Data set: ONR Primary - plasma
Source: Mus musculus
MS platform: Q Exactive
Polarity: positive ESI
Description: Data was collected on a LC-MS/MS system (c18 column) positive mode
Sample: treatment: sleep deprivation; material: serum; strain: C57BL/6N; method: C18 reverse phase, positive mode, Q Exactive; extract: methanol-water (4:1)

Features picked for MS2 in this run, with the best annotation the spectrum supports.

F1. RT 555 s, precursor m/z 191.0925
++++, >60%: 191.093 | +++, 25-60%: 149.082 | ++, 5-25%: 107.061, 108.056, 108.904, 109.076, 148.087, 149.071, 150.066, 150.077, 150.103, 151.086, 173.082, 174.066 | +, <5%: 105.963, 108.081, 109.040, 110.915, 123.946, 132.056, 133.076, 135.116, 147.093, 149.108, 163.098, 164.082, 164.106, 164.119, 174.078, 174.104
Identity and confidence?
The ion is C9H11N4O+.
Peak formulas, by exact mass: m/z 107.061 C6H7N2+ loss of C3H4N2O | m/z 108.056 C5H6N3+ loss of C4H5NO | m/z 108.081 C7H10N+ loss of C2HN3O | m/z 109.040 C5H5N2O+ loss of C4H6N2 | m/z 109.076 C6H9N2+ loss of C3H2N2O | m/z 132.056 C7H6N3+ loss of C2H5NO | m/z 133.076 C8H9N2+ loss of CH2N2O | m/z 148.087 C8H10N3+ loss of HNCO | m/z 149.071 C8H9N2O+ loss of CH2N2 | m/z 149.082 C7H9N4+ loss of C2H2O | m/z 150.066 C7H8N3O+ loss of C2H3N | m/z 151.086 C8H11N2O+ loss of CN2 | m/z 163.098 C8H11N4+ loss of CO | m/z 164.082 C8H10N3O+ loss of HCN | m/z 173.082 C9H9N4+ loss of H2O | m/z 174.066 C9H8N3O+ loss of NH3 | m/z 191.093 C9H11N4O+ precursor

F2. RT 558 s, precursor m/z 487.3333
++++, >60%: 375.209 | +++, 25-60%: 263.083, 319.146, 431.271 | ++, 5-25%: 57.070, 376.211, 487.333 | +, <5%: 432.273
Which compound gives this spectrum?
C30H48O3P+; most likely C30H47O3P as [M+H]+. No structure assigned. Class: Benzene and substituted derivatives.
Chance of each structure for C30H47O3P [M+H]+: CCP(=O)(Oc1ccc(C(C)(C)C)cc1C(C)(C)C)Oc1ccc(C(C)(C)C)cc1C(C)(C)C (in silico) 8% | bis(2,4-ditert-butyl-6-methylphenyl) hydrogen phosphite, Cc1cc(C(C)(C)C)cc(C(C)(C)C)c1OP(O)Oc1c(C)cc(C(C)(C)C)cc1C(C)(C)C 6% | bis(2,4-ditert-butylphenyl) ethyl phosphite, CCOP(Oc1ccc(C(C)(C)C)cc1C(C)(C)C)Oc1ccc(C(C)(C)C)cc1C(C)(C)C 4% | bis(2,6-ditert-butyl-4-methylphenyl) hydrogen phosphite, Cc1cc(C(C)(C)C)c(OP(O)Oc2c(C(C)(C)C)cc(C)cc2C(C)(C)C)c(C(C)(C)C)c1 4% | something else 78%
Peak formulas, by exact mass: m/z 57.070 C4H9+ | m/z 263.083 C14H16O3P+ | m/z 319.146 C18H24O3P+ loss of C12H24 | m/z 375.209 C22H32O3P+ loss of C8H16 | m/z 431.271 C26H40O3P+ loss of C4H8 | m/z 487.333 C30H48O3P+ precursor

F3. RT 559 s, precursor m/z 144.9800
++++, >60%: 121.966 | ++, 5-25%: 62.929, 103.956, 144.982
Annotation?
No annotation.

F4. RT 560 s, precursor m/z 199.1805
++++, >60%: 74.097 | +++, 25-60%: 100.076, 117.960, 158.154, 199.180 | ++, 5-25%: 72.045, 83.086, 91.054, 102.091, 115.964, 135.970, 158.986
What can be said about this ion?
The ion is C11H23N2O+. Class: Organic carbonic acids and derivatives.
Peak formulas, by exact mass: m/z 72.045 C3H6NO+ loss of C8H17N | m/z 74.097 C4H12N+ loss of C7H11NO | m/z 83.086 C6H11+ loss of C5H12N2O | m/z 91.054 C7H7+ loss of C4H16N2O | m/z 100.076 C5H10NO+ loss of C6H13N | m/z 102.091 C5H12NO+ loss of C6H11N | m/z 158.154 C9H20NO+ loss of C2H3N | m/z 199.180 C11H23N2O+ precursor

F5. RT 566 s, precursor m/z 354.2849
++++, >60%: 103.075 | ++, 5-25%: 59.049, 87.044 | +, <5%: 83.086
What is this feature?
C17H40NO6+; most likely C17H36O6 as [M+NH4]+. No structure assigned. Class: Organooxygen compounds.
Chance of each structure for C17H36O6 [M+NH4]+: CCCCOCCOCCOCOCCOCCOCCCC 42% | something else 58%
Peak formulas, by exact mass: m/z 59.049 C3H7O+ | m/z 83.086 C6H11+ | m/z 87.044 C4H7O2+ | m/z 103.075 C5H11O2+

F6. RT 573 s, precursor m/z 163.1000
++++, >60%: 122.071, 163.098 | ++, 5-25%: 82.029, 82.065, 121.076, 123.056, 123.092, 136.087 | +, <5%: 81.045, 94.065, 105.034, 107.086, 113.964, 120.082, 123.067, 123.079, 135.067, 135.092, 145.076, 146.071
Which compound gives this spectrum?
The ion is C8H11N4+.
Peak formulas, by exact mass: m/z 81.045 C4H5N2+ loss of C4H6N2 | m/z 82.065 C5H8N+ loss of C3H3N3 | m/z 94.065 C6H8N+ loss of C2H3N3 | m/z 121.076 C7H9N2+ loss of CH2N2 | m/z 122.071 C6H8N3+ loss of C2H3N | m/z 123.067 C5H7N4+ loss of C3H4 | m/z 123.092 C7H11N2+ loss of CN2 | m/z 135.067 C6H7N4+ loss of C2H4 | m/z 136.087 C7H10N3+ loss of HCN | m/z 146.071 C8H8N3+ loss of NH3 | m/z 163.098 C8H11N4+ precursor

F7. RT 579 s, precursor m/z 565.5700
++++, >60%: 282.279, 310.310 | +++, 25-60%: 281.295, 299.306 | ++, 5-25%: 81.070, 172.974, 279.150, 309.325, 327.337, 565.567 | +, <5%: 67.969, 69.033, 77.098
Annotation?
Not annotated.

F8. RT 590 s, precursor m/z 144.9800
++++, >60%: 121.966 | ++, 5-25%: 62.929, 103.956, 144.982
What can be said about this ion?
No annotation.

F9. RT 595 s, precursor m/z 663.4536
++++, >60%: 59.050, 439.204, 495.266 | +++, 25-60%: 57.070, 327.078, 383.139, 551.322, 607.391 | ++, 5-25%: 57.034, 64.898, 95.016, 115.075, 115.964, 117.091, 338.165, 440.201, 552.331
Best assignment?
No confident match or formula.

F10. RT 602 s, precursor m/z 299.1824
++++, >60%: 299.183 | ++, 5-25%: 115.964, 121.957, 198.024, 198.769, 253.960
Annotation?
No annotation.

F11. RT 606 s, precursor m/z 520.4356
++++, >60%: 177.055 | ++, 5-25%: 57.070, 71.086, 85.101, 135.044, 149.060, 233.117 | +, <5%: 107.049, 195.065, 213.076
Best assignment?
C32H58NO4+; most likely C32H54O4 as [M+NH4]+. No structure assigned.
Peak formulas, by exact mass: m/z 57.070 C4H9+ | m/z 71.086 C5H11+ | m/z 85.101 C6H13+ | m/z 107.049 C7H7O+ | m/z 135.044 C8H7O2+ | m/z 149.060 C9H9O2+ | m/z 177.055 C10H9O3+ | m/z 195.065 C10H11O4+ | m/z 233.117 C14H17O3+

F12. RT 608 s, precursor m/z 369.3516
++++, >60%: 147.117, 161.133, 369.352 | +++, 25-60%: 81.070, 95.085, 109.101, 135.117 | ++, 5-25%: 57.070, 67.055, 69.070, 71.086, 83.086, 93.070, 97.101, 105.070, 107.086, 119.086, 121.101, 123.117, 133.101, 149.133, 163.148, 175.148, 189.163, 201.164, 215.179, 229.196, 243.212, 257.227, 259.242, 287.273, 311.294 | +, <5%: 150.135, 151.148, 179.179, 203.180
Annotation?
The ion is C27H45+. Class: Steroids and steroid derivatives.
Peak formulas, by exact mass: m/z 57.070 C4H9+ | m/z 67.055 C5H7+ | m/z 69.070 C5H9+ | m/z 71.086 C5H11+ | m/z 81.070 C6H9+ | m/z 83.086 C6H11+ | m/z 93.070 C7H9+ | m/z 95.085 C7H11+ | m/z 97.101 C7H13+ | m/z 105.070 C8H9+ | m/z 107.086 C8H11+ | m/z 109.101 C8H13+ | m/z 119.086 C9H11+ | m/z 121.101 C9H13+ | m/z 123.117 C9H15+ | m/z 133.101 C10H13+ | m/z 135.117 C10H15+ | m/z 147.117 C11H15+ | m/z 149.133 C11H17+ | m/z 151.148 C11H19+ | m/z 161.133 C12H17+ | m/z 163.148 C12H19+ | m/z 175.148 C13H19+ loss of C14H26 | m/z 179.179 C13H23+ loss of C14H22 | m/z 189.163 C14H21+ loss of C13H24 | m/z 201.164 C15H21+ loss of C12H24 | m/z 203.180 C15H23+ loss of C12H22 | m/z 215.179 C16H23+ loss of C11H22 | m/z 229.196 C17H25+ loss of C10H20 | m/z 243.212 C18H27+ loss of C9H18 | m/z 257.227 C19H29+ loss of C8H16 | m/z 259.242 C19H31+ loss of C8H14 | m/z 287.273 C21H35+ loss of C6H10 | m/z 369.352 C27H45+ precursor

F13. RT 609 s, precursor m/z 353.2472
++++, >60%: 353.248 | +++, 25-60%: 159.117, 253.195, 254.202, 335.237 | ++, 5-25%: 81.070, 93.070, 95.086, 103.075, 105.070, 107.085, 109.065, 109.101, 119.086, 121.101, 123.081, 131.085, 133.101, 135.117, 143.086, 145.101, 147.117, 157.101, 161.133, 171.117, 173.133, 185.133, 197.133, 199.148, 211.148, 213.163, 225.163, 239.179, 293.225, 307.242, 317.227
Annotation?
The ion is C24H33O2+. Class: Steroids and steroid derivatives.
Peak formulas, by exact mass: m/z 81.070 C6H9+ | m/z 93.070 C7H9+ | m/z 95.086 C7H11+ | m/z 103.075 C5H11O2+ | m/z 105.070 C8H9+ | m/z 107.085 C8H11+ | m/z 109.065 C7H9O+ | m/z 109.101 C8H13+ | m/z 119.086 C9H11+ | m/z 121.101 C9H13+ | m/z 123.081 C8H11O+ | m/z 131.085 C10H11+ | m/z 133.101 C10H13+ | m/z 135.117 C10H15+ | m/z 143.086 C11H11+ | m/z 145.101 C11H13+ | m/z 147.117 C11H15+ | m/z 157.101 C12H13+ loss of C12H20O2 | m/z 159.117 C12H15+ loss of C12H18O2 | m/z 161.133 C12H17+ loss of C12H16O2 | m/z 171.117 C13H15+ loss of C11H18O2 | m/z 173.133 C13H17+ loss of C11H16O2 | m/z 185.133 C14H17+ loss of C10H16O2 | m/z 197.133 C15H17+ loss of C9H16O2 | m/z 199.148 C15H19+ loss of C9H14O2 | m/z 211.148 C16H19+ loss of C8H14O2 | m/z 213.163 C16H21+ loss of C8H12O2 | m/z 225.163 C17H21+ loss of C7H12O2 | m/z 239.179 C18H23+ loss of C6H10O2 | m/z 253.195 C19H25+ loss of C5H8O2 | m/z 254.202 C19H26+• | m/z 293.225 C22H29+ loss of C2H4O2 | m/z 307.242 C23H31+ loss of CH2O2 | m/z 317.227 C24H29+ loss of 2 H2O | m/z 335.237 C24H31O+ loss of H2O | m/z 353.248 C24H33O2+ precursor

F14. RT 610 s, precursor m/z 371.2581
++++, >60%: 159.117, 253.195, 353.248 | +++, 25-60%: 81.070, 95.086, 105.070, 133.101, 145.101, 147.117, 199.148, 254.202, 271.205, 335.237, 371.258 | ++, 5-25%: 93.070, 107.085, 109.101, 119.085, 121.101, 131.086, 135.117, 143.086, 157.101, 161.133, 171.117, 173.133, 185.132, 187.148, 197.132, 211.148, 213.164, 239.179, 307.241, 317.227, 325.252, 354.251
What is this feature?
The ion is C24H35O3+. Class: Steroids and steroid derivatives.
Peak formulas, by exact mass: m/z 81.070 C6H9+ | m/z 93.070 C7H9+ | m/z 95.086 C7H11+ | m/z 105.070 C8H9+ | m/z 107.085 C8H11+ | m/z 109.101 C8H13+ | m/z 119.085 C9H11+ | m/z 121.101 C9H13+ | m/z 131.086 C10H11+ | m/z 133.101 C10H13+ | m/z 135.117 C10H15+ | m/z 143.086 C11H11+ | m/z 145.101 C11H13+ | m/z 147.117 C11H15+ | m/z 157.101 C12H13+ | m/z 159.117 C12H15+ | m/z 161.133 C12H17+ | m/z 171.117 C13H15+ | m/z 173.133 C13H17+ loss of C11H18O3 | m/z 185.132 C14H17+ loss of C10H18O3 | m/z 187.148 C14H19+ loss of C10H16O3 | m/z 197.132 C15H17+ loss of C9H18O3 | m/z 199.148 C15H19+ loss of C9H16O3 | m/z 211.148 C16H19+ loss of C8H16O3 | m/z 213.164 C16H21+ loss of C8H14O3 | m/z 239.179 C18H23+ loss of C6H12O3 | m/z 253.195 C19H25+ loss of C5H10O3 | m/z 254.202 C19H26+• | m/z 271.205 C19H27O+ loss of C5H8O2 | m/z 307.241 C23H31+ loss of CH2O2 + H2O | m/z 317.227 C24H29+ loss of 3 H2O | m/z 325.252 C23H33O+ loss of CH2O2 | m/z 335.237 C24H31O+ loss of 2 H2O | m/z 353.248 C24H33O2+ loss of H2O | m/z 371.258 C24H35O3+ precursor

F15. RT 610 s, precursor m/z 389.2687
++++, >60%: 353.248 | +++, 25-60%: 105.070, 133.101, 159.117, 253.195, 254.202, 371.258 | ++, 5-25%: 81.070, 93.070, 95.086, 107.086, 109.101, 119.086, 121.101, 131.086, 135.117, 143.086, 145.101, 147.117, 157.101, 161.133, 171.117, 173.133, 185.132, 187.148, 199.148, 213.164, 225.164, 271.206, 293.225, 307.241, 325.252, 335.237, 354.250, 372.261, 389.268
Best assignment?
The ion is C24H37O4+.
Peak formulas, by exact mass: m/z 81.070 C6H9+ | m/z 93.070 C7H9+ | m/z 95.086 C7H11+ | m/z 105.070 C8H9+ | m/z 107.086 C8H11+ | m/z 109.101 C8H13+ | m/z 119.086 C9H11+ | m/z 121.101 C9H13+ | m/z 131.086 C10H11+ | m/z 133.101 C10H13+ | m/z 135.117 C10H15+ | m/z 143.086 C11H11+ | m/z 145.101 C11H13+ | m/z 147.117 C11H15+ | m/z 157.101 C12H13+ | m/z 159.117 C12H15+ | m/z 161.133 C12H17+ | m/z 171.117 C13H15+ | m/z 173.133 C13H17+ | m/z 185.132 C14H17+ | m/z 187.148 C14H19+ | m/z 199.148 C15H19+ loss of C9H18O4 | m/z 213.164 C16H21+ loss of C8H16O4 | m/z 225.164 C17H21+ loss of C7H16O4 | m/z 253.195 C19H25+ loss of C5H12O4 | m/z 254.202 C19H26+• | m/z 271.206 C19H27O+ loss of C5H10O3 | m/z 307.241 C23H31+ loss of CH6O4 | m/z 325.252 C23H33O+ loss of CH2O2 + H2O | m/z 335.237 C24H31O+ loss of 3 H2O | m/z 353.248 C24H33O2+ loss of 2 H2O | m/z 371.258 C24H35O3+ loss of H2O | m/z 389.268 C24H37O4+ precursor

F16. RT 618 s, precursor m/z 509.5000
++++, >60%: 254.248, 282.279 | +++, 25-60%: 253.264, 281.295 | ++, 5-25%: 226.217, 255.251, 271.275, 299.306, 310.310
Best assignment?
No confident match or formula.

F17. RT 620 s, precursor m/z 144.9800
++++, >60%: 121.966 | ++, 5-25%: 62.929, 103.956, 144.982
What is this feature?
No annotation.

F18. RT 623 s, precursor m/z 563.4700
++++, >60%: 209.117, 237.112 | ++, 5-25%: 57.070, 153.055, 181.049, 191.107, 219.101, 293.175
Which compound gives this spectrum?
The ion is C35H63O5+.
Peak formulas, by exact mass: m/z 57.070 C4H9+ | m/z 153.055 C8H9O3+ | m/z 181.049 C9H9O4+ | m/z 191.107 C12H15O2+ | m/z 209.117 C12H17O3+ | m/z 219.101 C13H15O3+ | m/z 237.112 C13H17O4+ | m/z 293.175 C17H25O4+
